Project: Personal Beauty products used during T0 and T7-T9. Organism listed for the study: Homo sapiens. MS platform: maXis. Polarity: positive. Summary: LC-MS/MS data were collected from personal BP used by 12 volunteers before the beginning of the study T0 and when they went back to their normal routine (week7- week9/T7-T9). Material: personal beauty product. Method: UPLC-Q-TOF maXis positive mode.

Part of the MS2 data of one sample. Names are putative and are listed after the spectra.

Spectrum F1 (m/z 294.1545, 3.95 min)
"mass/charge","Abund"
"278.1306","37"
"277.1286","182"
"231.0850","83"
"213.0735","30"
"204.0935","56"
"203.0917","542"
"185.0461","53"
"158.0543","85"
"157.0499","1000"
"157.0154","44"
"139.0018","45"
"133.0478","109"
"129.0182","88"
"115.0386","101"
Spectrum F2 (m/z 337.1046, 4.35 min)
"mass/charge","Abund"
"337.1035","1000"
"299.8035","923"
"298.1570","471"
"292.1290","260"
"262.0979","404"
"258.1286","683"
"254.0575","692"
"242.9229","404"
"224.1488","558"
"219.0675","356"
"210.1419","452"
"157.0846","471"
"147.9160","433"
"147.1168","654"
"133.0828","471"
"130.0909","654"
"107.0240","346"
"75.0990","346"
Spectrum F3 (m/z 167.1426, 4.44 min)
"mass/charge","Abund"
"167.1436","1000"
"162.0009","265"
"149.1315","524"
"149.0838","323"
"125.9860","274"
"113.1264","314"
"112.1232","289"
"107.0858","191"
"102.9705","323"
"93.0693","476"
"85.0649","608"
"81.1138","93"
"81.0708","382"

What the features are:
F1 (294.1545): The ion is C12H24NO7+.
Peaks: m/z 115.0386 C5H7O3+; m/z 129.0182 C5H5O4+; m/z 157.0499 C7H9O4+; m/z 203.0917 C9H15O5+ (loss of C3H9NO2); m/z 231.0850 C10H15O6+ (loss of C2H9NO); m/z 277.1286 C12H21O7+ (loss of NH3)
F2 (337.1046): Not annotated.
F3 (167.1426): The ion is C11H19O+.
Peaks: m/z 81.0708 C6H9+ (loss of C5H10O); m/z 85.0649 C5H9O+ (loss of C6H10); m/z 93.0693 C7H9+ (loss of C4H10O); m/z 107.0858 C8H11+ (loss of C3H8O); m/z 149.1315 C11H17+ (loss of H2O); m/z 167.1436 C11H19O+ (precursor)
Candidates for C11H18O [M+H]+, with the chance of each: 8-methyl-1,2,3,4,5,6,7,8-octahydronaphthalen-1-ol, CC1CCCC2=C1C(O)CCC2, p=0.04; Nopol, CC1(C)C2CC=C(CCO)C1C2, p=0.04; 3-methyl-1,2,3,4,6,7,8,8a-octahydronaphthalen-1-ol, CC1CC2=CCCCC2C(O)C1, p=0.04; other, p=0.88
